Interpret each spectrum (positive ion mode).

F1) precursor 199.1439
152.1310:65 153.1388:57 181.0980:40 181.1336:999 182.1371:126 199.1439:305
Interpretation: Best ion formula, uncertain: C10H19N2O2+. Retention time: 28 s.
Peak formulas, by exact mass: m/z 199.1439 C10H19N2O2+ (precursor) | m/z 181.1336 C10H17N2O+ loss of H2O | m/z 153.1388 C9H17N2+ loss of CH2O2

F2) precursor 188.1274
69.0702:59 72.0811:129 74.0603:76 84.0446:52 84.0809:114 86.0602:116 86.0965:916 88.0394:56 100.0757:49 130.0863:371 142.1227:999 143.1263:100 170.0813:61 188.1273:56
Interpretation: Likely formula C9H17NO3 ([M+H]+, ion C9H18NO3+). Class: Carboxylic acids and derivatives. Retention time: 28 s.
Peak formulas, by exact mass: m/z 188.1273 C9H18NO3+ (precursor) | m/z 142.1227 C8H16NO+ loss of CH2O2 | m/z 130.0863 C6H12NO2+ loss of C3H6O | m/z 100.0757 C5H10NO+ loss of C4H8O2 | m/z 88.0394 C3H6NO2+ | m/z 86.0965 C5H12N+ | m/z 86.0602 C4H8NO+ | m/z 84.0809 C5H10N+ | m/z 84.0446 C4H6NO+ | m/z 74.0603 C3H8NO+ | m/z 72.0811 C4H10N+ | m/z 69.0702 C5H9+
Structure candidates for C9H17NO3 [M+H]+, most likely first: 4-methyl-2-(propanoylamino)pentanoic acid, CCC(=O)NC(CC(C)C)C(=O)O (5%) | 4-methyl-2-(2-oxopropylamino)pentanoic acid, CC(=O)CNC(CC(C)C)C(=O)O (5%) | 3-methyl-2-(propanoylamino)pentanoic acid, CCC(=O)NC(C(=O)O)C(C)CC (in silico) (4%) | other (86%)

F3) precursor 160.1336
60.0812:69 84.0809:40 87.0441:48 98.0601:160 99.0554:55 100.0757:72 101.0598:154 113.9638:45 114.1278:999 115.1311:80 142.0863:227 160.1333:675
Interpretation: The ion is C8H18NO2+. Retention time: 28 s.
Peak formulas, by exact mass: m/z 160.1333 C8H18NO2+ (precursor) | m/z 114.1278 C7H16N+ loss of CH2O2 | m/z 101.0598 C5H9O2+ loss of C3H9N | m/z 100.0757 C5H10NO+ loss of C3H8O | m/z 98.0601 C5H8NO+ loss of C3H10O | m/z 87.0441 C4H7O2+ loss of C4H11N | m/z 84.0809 C5H10N+ loss of C3H8O2 | m/z 60.0812 C3H10N+

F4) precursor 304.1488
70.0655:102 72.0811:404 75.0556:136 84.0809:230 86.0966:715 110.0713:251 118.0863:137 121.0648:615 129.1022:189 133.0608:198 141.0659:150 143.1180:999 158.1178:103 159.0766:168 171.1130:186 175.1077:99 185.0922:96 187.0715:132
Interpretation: Likely formula C12H21N3O6 ([M+H]+, ion C12H22N3O6+). Retention time: 28 s.
Peak formulas, by exact mass: m/z 187.0715 C7H11N2O4+ | m/z 185.0922 C8H13N2O3+ | m/z 175.1077 C7H15N2O3+ | m/z 171.1130 C8H15N2O2+ | m/z 159.0766 C6H11N2O3+ | m/z 158.1178 C8H16NO2+ | m/z 143.1180 C7H15N2O+ | m/z 141.0659 C6H9N2O2+ | m/z 133.0608 C4H9N2O3+ | m/z 129.1022 C6H13N2O+ | m/z 121.0648 C8H9O+ | m/z 118.0863 C5H12NO2+ | m/z 110.0713 C5H8N3+ | m/z 86.0966 C5H12N+ | m/z 84.0809 C5H10N+ | m/z 75.0556 C2H7N2O+ | m/z 72.0811 C4H10N+ | m/z 70.0655 C4H8N+
Structure candidates for C12H21N3O6 [M+H]+, most likely first: Gly-Ile-Asp, CCC(C)C(NC(=O)CN)C(=O)NC(CC(=O)O)C(=O)O (9%) | Gly-Leu-Asp, CC(C)CC(NC(=O)CN)C(=O)NC(CC(=O)O)C(=O)O (4%) | other (87%)

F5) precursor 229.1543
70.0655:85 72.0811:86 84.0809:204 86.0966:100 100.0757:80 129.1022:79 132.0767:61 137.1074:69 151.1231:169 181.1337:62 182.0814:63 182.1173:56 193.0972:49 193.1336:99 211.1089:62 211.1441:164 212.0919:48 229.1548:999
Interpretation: Likely formula C11H20N2O3 ([M+H]+, ion C11H21N2O3+). Retention time: 29 s.
Peak formulas, by exact mass: m/z 229.1548 C11H21N2O3+ (precursor) | m/z 211.1441 C11H19N2O2+ loss of H2O | m/z 193.1336 C11H17N2O+ loss of 2 H2O | m/z 182.1173 C10H16NO2+ loss of CH5NO | m/z 181.1337 C10H17N2O+ loss of CH4O2 | m/z 151.1231 C9H15N2+ loss of C2H6O3 | m/z 137.1074 C8H13N2+ loss of C3H8O3 | m/z 129.1022 C6H13N2O+ | m/z 100.0757 C5H10NO+ | m/z 86.0966 C5H12N+ | m/z 84.0809 C5H10N+ | m/z 72.0811 C4H10N+ | m/z 70.0655 C4H8N+

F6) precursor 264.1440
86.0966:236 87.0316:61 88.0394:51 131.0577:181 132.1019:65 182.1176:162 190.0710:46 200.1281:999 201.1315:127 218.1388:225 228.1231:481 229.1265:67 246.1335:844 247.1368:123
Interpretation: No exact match. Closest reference: a known compound, CC(C)CC(NC(C=O)C(O)C(O)C(O)CO)C(=O)O ([M+H]+ 294.1547), shifted by -30.0106 (-CH2O). That gives C11H21NO6 ([M+H]+). Treat the relationship as a lead only. Retention time: 29 s.
Peak formulas, by exact mass: m/z 246.1335 C11H20NO5+ loss of H2O | m/z 228.1231 C11H18NO4+ loss of 2 H2O | m/z 218.1388 C10H20NO4+ loss of CH2O2 | m/z 200.1281 C10H18NO3+ loss of CH2O2 + H2O | m/z 190.0710 C7H12NO5+ loss of C4H10O | m/z 182.1176 C10H16NO2+ loss of CH6O4 | m/z 132.1019 C6H14NO2+ | m/z 88.0394 C3H6NO2+ | m/z 86.0966 C5H12N+

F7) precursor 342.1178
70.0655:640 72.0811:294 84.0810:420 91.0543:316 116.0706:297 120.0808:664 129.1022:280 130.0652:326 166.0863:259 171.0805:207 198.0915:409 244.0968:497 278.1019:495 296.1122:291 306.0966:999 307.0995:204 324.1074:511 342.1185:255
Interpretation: Likely formula C15H19NO8 ([M+H]+, ion C15H20NO8+). Retention time: 30 s.
Peak formulas, by exact mass: m/z 342.1185 C15H20NO8+ (precursor) | m/z 324.1074 C15H18NO7+ loss of H2O | m/z 306.0966 C15H16NO6+ loss of 2 H2O | m/z 296.1122 C14H18NO6+ loss of CH2O2 | m/z 278.1019 C14H16NO5+ loss of CH2O2 + H2O | m/z 244.0968 C14H14NO3+ loss of CH6O5 | m/z 198.0915 C13H12NO+ | m/z 171.0805 C12H11O+ | m/z 166.0863 C9H12NO2+ | m/z 130.0652 C9H8N+ | m/z 120.0808 C8H10N+ | m/z 116.0706 C5H10NO2+ | m/z 91.0543 C7H7+ | m/z 84.0810 C5H10N+ | m/z 72.0811 C4H10N+ | m/z 70.0655 C4H8N+
Structure candidates for C15H19NO8 [M+H]+, most likely first: O=C(O)C(Cc1ccccc1)NC(=O)C1OC(O)C(O)C(O)C1O (in silico) (15%) | O=CC(O)C(O)C(O)C(O)C(=O)NC(Cc1ccccc1)C(=O)O (in silico) (3%) | other (82%)

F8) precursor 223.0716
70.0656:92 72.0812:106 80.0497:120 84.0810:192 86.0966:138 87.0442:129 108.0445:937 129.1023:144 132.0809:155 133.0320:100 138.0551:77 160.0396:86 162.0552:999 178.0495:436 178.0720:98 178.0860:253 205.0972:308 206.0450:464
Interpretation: The ion is C10H11N2O4+. Retention time: 31 s.
Peak formulas, by exact mass: m/z 206.0450 C10H8NO4+ loss of NH3 | m/z 178.0495 C9H8NO3+ loss of CH3NO | m/z 162.0552 C9H8NO2+ loss of CH3NO2 | m/z 160.0396 C9H6NO2+ loss of CH5NO2 | m/z 138.0551 C7H8NO2+ loss of C3H3NO2 | m/z 132.0809 C9H10N+ loss of CHNO4 | m/z 108.0445 C6H6NO+ | m/z 87.0442 C4H7O2+ | m/z 80.0497 C5H6N+ | m/z 70.0656 C4H8N+

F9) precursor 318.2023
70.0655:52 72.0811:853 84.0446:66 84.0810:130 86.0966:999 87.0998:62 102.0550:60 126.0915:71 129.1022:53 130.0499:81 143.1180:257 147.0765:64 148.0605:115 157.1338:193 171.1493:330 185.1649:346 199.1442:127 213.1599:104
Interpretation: Likely formula C14H27N3O5 ([M+H]+, ion C14H28N3O5+). Retention time: 31 s.
Peak formulas, by exact mass: m/z 213.1599 C11H21N2O2+ | m/z 199.1442 C10H19N2O2+ | m/z 185.1649 C10H21N2O+ | m/z 171.1493 C9H19N2O+ | m/z 157.1338 C8H17N2O+ | m/z 148.0605 C5H10NO4+ | m/z 147.0765 C5H11N2O3+ | m/z 143.1180 C7H15N2O+ | m/z 130.0499 C5H8NO3+ | m/z 129.1022 C6H13N2O+ | m/z 126.0915 C7H12NO+ | m/z 102.0550 C4H8NO2+ | m/z 86.0966 C5H12N+ | m/z 84.0810 C5H10N+ | m/z 84.0446 C4H6NO+ | m/z 72.0811 C4H10N+ | m/z 70.0655 C4H8N+

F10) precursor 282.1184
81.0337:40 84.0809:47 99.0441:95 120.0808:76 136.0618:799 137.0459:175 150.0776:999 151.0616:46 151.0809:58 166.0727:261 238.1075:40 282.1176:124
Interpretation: The ion is C11H16N5O4+. Retention time: 32 s.
Peak formulas, by exact mass: m/z 282.1176 C11H16N5O4+ (precursor) | m/z 166.0727 C6H8N5O+ | m/z 151.0616 C6H7N4O+ | m/z 150.0776 C6H8N5+ | m/z 137.0459 C5H5N4O+ | m/z 136.0618 C5H6N5+ | m/z 120.0808 C8H10N+ | m/z 99.0441 C5H7O2+ | m/z 84.0809 C5H10N+ | m/z 81.0337 C5H5O+

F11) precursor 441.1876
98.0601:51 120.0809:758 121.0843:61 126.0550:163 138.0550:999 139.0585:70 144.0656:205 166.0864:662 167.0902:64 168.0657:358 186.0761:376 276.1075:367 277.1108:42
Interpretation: Likely formula C20H28N2O9 ([M+H]+, ion C20H29N2O9+). Retention time: 33 s.
Peak formulas, by exact mass: m/z 276.1075 C11H18NO7+ | m/z 186.0761 C8H12NO4+ | m/z 168.0657 C8H10NO3+ | m/z 166.0864 C9H12NO2+ | m/z 144.0656 C6H10NO3+ | m/z 138.0550 C7H8NO2+ | m/z 126.0550 C6H8NO2+ | m/z 120.0809 C8H10N+ | m/z 98.0601 C5H8NO+

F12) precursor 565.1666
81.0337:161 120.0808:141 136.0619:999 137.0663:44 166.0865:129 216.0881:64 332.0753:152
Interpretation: Likely formula C20H25N10O8P ([M+H]+, ion C20H26N10O8P+). Retention time: 33 s.
Peak formulas, by exact mass: m/z 166.0865 C9H12NO2+ | m/z 136.0619 C5H6N5+ | m/z 120.0808 C8H10N+ | m/z 81.0337 C5H5O+
Structure candidates for C20H25N10O8P [M+H]+, most likely first: dApdA, Nc1ncnc2c1ncn2C1CC(O)C(COP(=O)(O)OC2CC(n3cnc4c(N)ncnc43)OC2CO)O1 (26%) | Nc1ncnc2c1ncn2C1CC(O)C(COP(=O)(O)OCC2OC(n3cnc4c(N)ncnc43)CC2O)O1 (19%) | other (55%)

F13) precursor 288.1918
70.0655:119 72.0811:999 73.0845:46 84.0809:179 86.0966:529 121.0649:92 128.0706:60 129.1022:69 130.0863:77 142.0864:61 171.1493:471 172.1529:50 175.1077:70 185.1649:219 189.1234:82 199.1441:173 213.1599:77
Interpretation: Likely formula C13H25N3O4 ([M+H]+, ion C13H26N3O4+). Retention time: 34 s.
Peak formulas, by exact mass: m/z 213.1599 C11H21N2O2+ loss of C2H5NO2 | m/z 199.1441 C10H19N2O2+ loss of C3H7NO2 | m/z 189.1234 C8H17N2O3+ loss of C5H9NO | m/z 185.1649 C10H21N2O+ | m/z 175.1077 C7H15N2O3+ | m/z 171.1493 C9H19N2O+ | m/z 142.0864 C7H12NO2+ | m/z 130.0863 C6H12NO2+ | m/z 129.1022 C6H13N2O+ | m/z 128.0706 C6H10NO2+ | m/z 121.0649 C8H9O+ | m/z 86.0966 C5H12N+ | m/z 84.0809 C5H10N+ | m/z 72.0811 C4H10N+ | m/z 70.0655 C4H8N+
Structure candidates for C13H25N3O4 [M+H]+, most likely first: Val-Val-Ala, CC(NC(=O)C(NC(=O)C(N)C(C)C)C(C)C)C(=O)O (27%) | Val-Ala-Val, CC(NC(=O)C(N)C(C)C)C(=O)NC(C(=O)O)C(C)C (7%) | other (66%)

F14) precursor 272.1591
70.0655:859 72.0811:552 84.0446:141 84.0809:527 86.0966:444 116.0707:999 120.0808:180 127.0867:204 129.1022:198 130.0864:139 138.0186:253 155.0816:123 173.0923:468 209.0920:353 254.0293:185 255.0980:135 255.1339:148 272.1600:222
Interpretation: Likely formula C12H21N3O4 ([M+H]+, ion C12H22N3O4+). Retention time: 36 s.
Peak formulas, by exact mass: m/z 272.1600 C12H22N3O4+ (precursor) | m/z 255.1339 C12H19N2O4+ loss of NH3 | m/z 209.0920 C10H13N2O3+ loss of C2H9NO | m/z 173.0923 C7H13N2O3+ loss of C5H9NO | m/z 155.0816 C7H11N2O2+ | m/z 138.0186 C6H4NO3+ | m/z 130.0864 C6H12NO2+ | m/z 129.1022 C6H13N2O+ | m/z 127.0867 C6H11N2O+ | m/z 120.0808 C8H10N+ | m/z 116.0707 C5H10NO2+ | m/z 86.0966 C5H12N+ | m/z 84.0809 C5H10N+ | m/z 84.0446 C4H6NO+ | m/z 72.0811 C4H10N+ | m/z 70.0655 C4H8N+

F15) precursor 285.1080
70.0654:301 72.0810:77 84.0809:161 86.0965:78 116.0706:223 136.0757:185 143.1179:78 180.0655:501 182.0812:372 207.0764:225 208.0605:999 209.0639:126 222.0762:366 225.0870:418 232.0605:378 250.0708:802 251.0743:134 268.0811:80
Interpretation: The ion is C12H17N2O6+. Retention time: 37 s.
Peak formulas, by exact mass: m/z 268.0811 C12H14NO6+ loss of NH3 | m/z 250.0708 C12H12NO5+ loss of H2O + NH3 | m/z 232.0605 C12H10NO4+ loss of 2 H2O + NH3 | m/z 225.0870 C10H13N2O4+ loss of C2H4O2 | m/z 222.0762 C11H12NO4+ loss of CH5NO2 | m/z 208.0605 C10H10NO4+ loss of C2H7NO2 | m/z 207.0764 C10H11N2O3+ loss of C2H6O3 | m/z 182.0812 C9H12NO3+ | m/z 180.0655 C9H10NO3+ | m/z 136.0757 C8H10NO+ | m/z 116.0706 C5H10NO2+ | m/z 86.0965 C5H12N+ | m/z 84.0809 C5H10N+ | m/z 72.0810 C4H10N+ | m/z 70.0654 C4H8N+

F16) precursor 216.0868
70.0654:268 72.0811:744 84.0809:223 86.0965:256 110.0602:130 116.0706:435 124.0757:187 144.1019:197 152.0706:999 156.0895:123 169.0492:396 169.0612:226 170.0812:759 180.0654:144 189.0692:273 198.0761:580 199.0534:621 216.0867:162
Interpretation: The ion is C9H14NO5+. Retention time: 39 s.
Peak formulas, by exact mass: m/z 216.0867 C9H14NO5+ (precursor) | m/z 198.0761 C9H12NO4+ loss of H2O | m/z 180.0654 C9H10NO3+ loss of 2 H2O | m/z 170.0812 C8H12NO3+ loss of CH2O2 | m/z 169.0492 C8H9O4+ loss of CH5NO | m/z 152.0706 C8H10NO2+ loss of CH2O2 + H2O | m/z 144.1019 C7H14NO2+ loss of C2O3 | m/z 124.0757 C7H10NO+ loss of C2H4O4 | m/z 116.0706 C5H10NO2+ | m/z 110.0602 C6H8NO+ | m/z 86.0965 C5H12N+ | m/z 84.0809 C5H10N+ | m/z 72.0811 C4H10N+ | m/z 70.0654 C4H8N+

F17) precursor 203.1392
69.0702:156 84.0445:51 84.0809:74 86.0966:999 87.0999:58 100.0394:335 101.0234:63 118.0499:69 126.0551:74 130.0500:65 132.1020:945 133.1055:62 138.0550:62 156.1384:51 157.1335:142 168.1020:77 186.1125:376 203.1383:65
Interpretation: Likely formula C9H18N2O3 ([M+H]+, ion C9H19N2O3+). Retention time: 41 s.
Peak formulas, by exact mass: m/z 203.1383 C9H19N2O3+ (precursor) | m/z 186.1125 C9H16NO3+ loss of NH3 | m/z 168.1020 C9H14NO2+ loss of H2O + NH3 | m/z 157.1335 C8H17N2O+ loss of CH2O2 | m/z 132.1020 C6H14NO2+ loss of C3H5NO | m/z 130.0500 C5H8NO3+ loss of C4H11N | m/z 126.0551 C6H8NO2+ loss of C3H11NO | m/z 118.0499 C4H8NO3+ loss of C5H11N | m/z 101.0234 C4H5O3+ | m/z 100.0394 C4H6NO2+ | m/z 86.0966 C5H12N+ | m/z 84.0809 C5H10N+ | m/z 84.0445 C4H6NO+ | m/z 69.0702 C5H9+
Structure candidates for C9H18N2O3 [M+H]+, most likely first: 2-(3-aminopropanoylamino)-3-methylpentanoic acid, CCC(C)C(NC(=O)CCN)C(=O)O (10%) | other (90%)

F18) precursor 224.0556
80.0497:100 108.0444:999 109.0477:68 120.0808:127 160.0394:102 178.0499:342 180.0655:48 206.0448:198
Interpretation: Likely formula C10H9NO5 ([M+H]+, ion C10H10NO5+). Retention time: 41 s.
Peak formulas, by exact mass: m/z 206.0448 C10H8NO4+ loss of H2O | m/z 180.0655 C9H10NO3+ loss of CO2 | m/z 178.0499 C9H8NO3+ loss of CH2O2 | m/z 160.0394 C9H6NO2+ loss of CH2O2 + H2O | m/z 108.0444 C6H6NO+ | m/z 80.0497 C5H6N+
Structure candidates for C10H9NO5 [M+H]+, most likely first: O=Cc1ccc2n1C(CC(=O)O)C(=O)OC2 (in silico) (9%) | O=C1C=CC(=NC(CC(=O)O)C(=O)O)C=C1 (in silico) (4%) | other (87%)

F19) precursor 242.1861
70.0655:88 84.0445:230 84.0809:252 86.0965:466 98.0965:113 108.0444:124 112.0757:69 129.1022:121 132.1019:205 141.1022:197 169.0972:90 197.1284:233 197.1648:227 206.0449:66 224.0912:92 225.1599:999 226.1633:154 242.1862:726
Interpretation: Likely formula C12H23N3O2 ([M+H]+, ion C12H24N3O2+). Retention time: 42 s.
Peak formulas, by exact mass: m/z 242.1862 C12H24N3O2+ (precursor) | m/z 225.1599 C12H21N2O2+ loss of NH3 | m/z 197.1648 C11H21N2O+ loss of CH3NO | m/z 197.1284 C10H17N2O2+ loss of C2H7N | m/z 169.0972 C8H13N2O2+ loss of C4H11N | m/z 141.1022 C7H13N2O+ | m/z 132.1019 C6H14NO2+ | m/z 129.1022 C6H13N2O+ | m/z 112.0757 C6H10NO+ | m/z 108.0444 C6H6NO+ | m/z 98.0965 C6H12N+ | m/z 86.0965 C5H12N+ | m/z 84.0809 C5H10N+ | m/z 84.0445 C4H6NO+ | m/z 70.0655 C4H8N+
Structure candidates for C12H23N3O2 [M+H]+, most likely first: 3-(4-aminobutyl)-6-(2-methylpropyl)piperazine-2,5-dione, CC(C)CC1NC(=O)C(CCCCN)NC1=O (40%) | 3-(4-aminobutyl)-6-[(2S)-butan-2-yl]piperazine-2,5-dione, CCC(C)C1NC(=O)C(CCCCN)NC1=O (in silico) (10%) | other (50%)

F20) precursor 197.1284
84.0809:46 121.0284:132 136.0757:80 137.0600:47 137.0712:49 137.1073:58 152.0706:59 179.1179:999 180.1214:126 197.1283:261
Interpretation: The ion is C10H17N2O2+. Retention time: 43 s.
Peak formulas, by exact mass: m/z 197.1283 C10H17N2O2+ (precursor) | m/z 179.1179 C10H15N2O+ loss of H2O | m/z 152.0706 C8H10NO2+ loss of C2H7N | m/z 137.1073 C8H13N2+ loss of C2H4O2 | m/z 137.0712 C7H9N2O+ loss of C3H8O | m/z 137.0600 C8H9O2+ loss of C2H8N2 | m/z 136.0757 C8H10NO+ loss of C2H7NO | m/z 84.0809 C5H10N+

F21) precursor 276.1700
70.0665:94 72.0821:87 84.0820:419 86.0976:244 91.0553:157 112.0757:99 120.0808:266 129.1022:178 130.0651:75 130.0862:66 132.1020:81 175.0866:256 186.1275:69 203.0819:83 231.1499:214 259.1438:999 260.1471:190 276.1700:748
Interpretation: The ion is C15H22N3O2+. Class: Carboxylic acids and derivatives. Retention time: 43 s.
Peak formulas, by exact mass: m/z 276.1700 C15H22N3O2+ (precursor) | m/z 259.1438 C15H19N2O2+ loss of NH3 | m/z 231.1499 C14H19N2O+ loss of CH3NO | m/z 203.0819 C11H11N2O2+ loss of C4H11N | m/z 186.1275 C13H16N+ loss of C2H6N2O2 | m/z 175.0866 C10H11N2O+ | m/z 132.1020 C6H14NO2+ | m/z 130.0862 C6H12NO2+ | m/z 130.0651 C9H8N+ | m/z 129.1022 C6H13N2O+ | m/z 120.0808 C8H10N+ | m/z 112.0757 C6H10NO+ | m/z 91.0553 C7H7+
Structure candidates for C15H21N3O2 [M+H]+, most likely first: 3-(4-aminobutyl)-6-benzylpiperazine-2,5-dione, NCCCCC1NC(=O)C(Cc2ccccc2)NC1=O (41%) | other (59%)

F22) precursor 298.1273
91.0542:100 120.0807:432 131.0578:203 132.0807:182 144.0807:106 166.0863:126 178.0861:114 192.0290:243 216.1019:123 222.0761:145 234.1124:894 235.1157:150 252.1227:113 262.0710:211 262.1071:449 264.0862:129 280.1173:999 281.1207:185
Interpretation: Likely formula C14H19NO6 ([M+H]+, ion C14H20NO6+). Retention time: 43 s.
Peak formulas, by exact mass: m/z 280.1173 C14H18NO5+ loss of H2O | m/z 264.0862 C13H14NO5+ loss of CH6O | m/z 262.1071 C14H16NO4+ loss of 2 H2O | m/z 252.1227 C13H18NO4+ loss of CH2O2 | m/z 234.1124 C13H16NO3+ loss of CH2O2 + H2O | m/z 222.0761 C11H12NO4+ loss of C3H8O2 | m/z 216.1019 C13H14NO2+ loss of CH6O4 | m/z 178.0861 C10H12NO2+ | m/z 166.0863 C9H12NO2+ | m/z 144.0807 C10H10N+ | m/z 132.0807 C9H10N+ | m/z 120.0807 C8H10N+ | m/z 91.0542 C7H7+
Structure candidates for C14H19NO6 [M+H]+, most likely first: O=C(O)C(Cc1ccccc1)NCC1(O)OCC(O)C1O (24%) | O=C(O)C(Cc1ccccc1)NCC(=O)C(O)C(O)CO (19%) | other (57%)

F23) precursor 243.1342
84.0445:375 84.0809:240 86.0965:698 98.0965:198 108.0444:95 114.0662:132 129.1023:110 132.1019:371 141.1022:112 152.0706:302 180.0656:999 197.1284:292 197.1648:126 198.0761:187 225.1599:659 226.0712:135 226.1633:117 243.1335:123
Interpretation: The ion is C11H19N2O4+. Retention time: 43 s.
Peak formulas, by exact mass: m/z 243.1335 C11H19N2O4+ (precursor) | m/z 198.0761 C9H12NO4+ loss of C2H7N | m/z 197.1284 C10H17N2O2+ loss of CH2O2 | m/z 180.0656 C9H10NO3+ loss of C2H9NO | m/z 152.0706 C8H10NO2+ loss of C3H9NO2 | m/z 141.1022 C7H13N2O+ | m/z 132.1019 C6H14NO2+ | m/z 129.1023 C6H13N2O+ | m/z 108.0444 C6H6NO+ | m/z 98.0965 C6H12N+ | m/z 86.0965 C5H12N+ | m/z 84.0809 C5H10N+ | m/z 84.0445 C4H6NO+

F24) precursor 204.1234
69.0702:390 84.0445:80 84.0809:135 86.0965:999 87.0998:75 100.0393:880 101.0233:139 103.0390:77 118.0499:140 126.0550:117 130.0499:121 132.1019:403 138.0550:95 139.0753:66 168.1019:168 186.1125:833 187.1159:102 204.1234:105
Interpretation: The ion is C9H18NO4+. Retention time: 43 s.
Peak formulas, by exact mass: m/z 204.1234 C9H18NO4+ (precursor) | m/z 186.1125 C9H16NO3+ loss of H2O | m/z 168.1019 C9H14NO2+ loss of 2 H2O | m/z 139.0753 C8H11O2+ loss of CH7NO2 | m/z 138.0550 C7H8NO2+ loss of C2H10O2 | m/z 132.1019 C6H14NO2+ loss of C3H4O2 | m/z 130.0499 C5H8NO3+ loss of C4H10O | m/z 126.0550 C6H8NO2+ loss of C3H10O2 | m/z 118.0499 C4H8NO3+ loss of C5H10O | m/z 103.0390 C4H7O3+ | m/z 101.0233 C4H5O3+ | m/z 100.0393 C4H6NO2+ | m/z 86.0965 C5H12N+ | m/z 84.0809 C5H10N+ | m/z 84.0445 C4H6NO+ | m/z 69.0702 C5H9+

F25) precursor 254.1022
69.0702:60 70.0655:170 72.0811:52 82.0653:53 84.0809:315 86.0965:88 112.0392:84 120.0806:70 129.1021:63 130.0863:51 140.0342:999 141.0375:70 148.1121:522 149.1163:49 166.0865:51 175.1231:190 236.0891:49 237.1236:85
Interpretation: Likely formula C12H15NO5 ([M+H]+, ion C12H16NO5+). Retention time: 44 s.
Peak formulas, by exact mass: m/z 166.0865 C9H12NO2+ loss of C3H4O3 | m/z 148.1121 C10H14N+ | m/z 140.0342 C6H6NO3+ | m/z 130.0863 C6H12NO2+ | m/z 120.0806 C8H10N+ | m/z 112.0392 C5H6NO2+ | m/z 86.0965 C5H12N+ | m/z 84.0809 C5H10N+ | m/z 82.0653 C5H8N+ | m/z 72.0811 C4H10N+ | m/z 70.0655 C4H8N+ | m/z 69.0702 C5H9+

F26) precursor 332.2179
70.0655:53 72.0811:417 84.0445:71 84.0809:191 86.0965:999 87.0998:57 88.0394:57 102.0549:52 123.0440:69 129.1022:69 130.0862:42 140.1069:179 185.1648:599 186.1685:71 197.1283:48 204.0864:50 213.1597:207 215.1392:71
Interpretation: Likely formula C15H29N3O5 ([M+H]+, ion C15H30N3O5+). Retention time: 47 s.
Peak formulas, by exact mass: m/z 215.1392 C10H19N2O3+ | m/z 213.1597 C11H21N2O2+ | m/z 204.0864 C8H14NO5+ | m/z 197.1283 C10H17N2O2+ | m/z 185.1648 C10H21N2O+ | m/z 140.1069 C8H14NO+ | m/z 130.0862 C6H12NO2+ | m/z 129.1022 C6H13N2O+ | m/z 123.0440 C7H7O2+ | m/z 102.0549 C4H8NO2+ | m/z 88.0394 C3H6NO2+ | m/z 86.0965 C5H12N+ | m/z 84.0809 C5H10N+ | m/z 84.0445 C4H6NO+ | m/z 72.0811 C4H10N+ | m/z 70.0655 C4H8N+
Structure candidates for C15H29N3O5 [M+H]+, most likely first: Leu-Val-Thr, CC(C)CC(N)C(=O)NC(C(=O)NC(C(=O)O)C(C)O)C(C)C (9%) | Ile-Val-Thr, CCC(C)C(N)C(=O)NC(C(=O)NC(C(=O)O)C(C)O)C(C)C (3%) | other (88%)

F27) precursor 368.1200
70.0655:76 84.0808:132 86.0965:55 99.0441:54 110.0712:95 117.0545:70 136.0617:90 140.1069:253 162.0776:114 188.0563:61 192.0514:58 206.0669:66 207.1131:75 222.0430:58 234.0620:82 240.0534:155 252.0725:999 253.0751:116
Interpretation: Likely formula C14H17N5O7 ([M+H]+, ion C14H18N5O7+). Class: Purine nucleosides. Retention time: 47 s.
Peak formulas, by exact mass: m/z 252.0725 C9H10N5O4+ | m/z 240.0534 C13H8N2O3+• | m/z 207.1131 C11H15N2O2+ | m/z 206.0669 C8H8N5O2+ | m/z 188.0563 C8H6N5O+ | m/z 162.0776 C7H8N5+ | m/z 140.1069 C8H14NO+ | m/z 136.0617 C5H6N5+ | m/z 117.0545 C5H9O3+ | m/z 110.0712 C5H8N3+ | m/z 99.0441 C5H7O2+ | m/z 86.0965 C5H12N+ | m/z 84.0808 C5H10N+ | m/z 70.0655 C4H8N+
Structure candidates for C14H17N5O7 [M+H]+, most likely first: O=C(O)CC(Nc1ncnc2c1ncn2C1CC(O)C(CO)O1)C(=O)O (in silico) (22%) | other (78%)

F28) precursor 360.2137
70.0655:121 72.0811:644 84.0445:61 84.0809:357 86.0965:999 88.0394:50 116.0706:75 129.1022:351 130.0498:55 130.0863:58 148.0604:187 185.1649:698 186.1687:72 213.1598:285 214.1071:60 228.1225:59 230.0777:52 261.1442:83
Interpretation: Likely formula C16H29N3O6 ([M+H]+, ion C16H30N3O6+). Retention time: 47 s.
Peak formulas, by exact mass: m/z 261.1442 C11H21N2O5+ loss of C5H9NO | m/z 230.0777 C8H12N3O5+ | m/z 228.1225 C11H18NO4+ | m/z 214.1071 C10H16NO4+ | m/z 213.1598 C11H21N2O2+ | m/z 185.1649 C10H21N2O+ | m/z 148.0604 C5H10NO4+ | m/z 130.0863 C6H12NO2+ | m/z 130.0498 C5H8NO3+ | m/z 129.1022 C6H13N2O+ | m/z 116.0706 C5H10NO2+ | m/z 88.0394 C3H6NO2+ | m/z 86.0965 C5H12N+ | m/z 84.0809 C5H10N+ | m/z 84.0445 C4H6NO+ | m/z 72.0811 C4H10N+ | m/z 70.0655 C4H8N+
Structure candidates for C16H29N3O6 [M+H]+, most likely first: Leu-Val-Glu, CC(C)CC(N)C(=O)NC(C(=O)NC(CCC(=O)O)C(=O)O)C(C)C (8%) | Val-Leu-Glu, CC(C)CC(NC(=O)C(N)C(C)C)C(=O)NC(CCC(=O)O)C(=O)O (6%) | other (86%)

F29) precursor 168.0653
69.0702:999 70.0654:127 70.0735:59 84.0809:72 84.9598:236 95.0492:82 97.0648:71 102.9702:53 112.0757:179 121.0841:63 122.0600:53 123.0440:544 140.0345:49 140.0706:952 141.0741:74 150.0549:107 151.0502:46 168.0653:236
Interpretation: The ion is C8H10NO3+. Retention time: 48 s.
Peak formulas, by exact mass: m/z 168.0653 C8H10NO3+ (precursor) | m/z 150.0549 C8H8NO2+ loss of H2O | m/z 140.0706 C7H10NO2+ loss of CO | m/z 140.0345 C6H6NO3+ loss of C2H4 | m/z 123.0440 C7H7O2+ loss of CH3NO | m/z 122.0600 C7H8NO+ loss of CH2O2 | m/z 112.0757 C6H10NO+ loss of C2O2 | m/z 97.0648 C6H9O+ loss of C2HNO2 | m/z 95.0492 C6H7O+ loss of C2H3NO2 | m/z 84.0809 C5H10N+ loss of C3O3 | m/z 70.0654 C4H8N+ loss of C4H2O3 | m/z 69.0702 C5H9+ loss of C3HNO3

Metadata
Source: Mus musculus
Acquired on: Q Exactive
Study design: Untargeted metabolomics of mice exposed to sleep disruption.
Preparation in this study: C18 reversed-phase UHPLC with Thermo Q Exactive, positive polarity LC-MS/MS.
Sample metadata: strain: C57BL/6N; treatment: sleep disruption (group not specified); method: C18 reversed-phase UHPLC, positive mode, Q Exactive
Data set: ONR MouseStudy
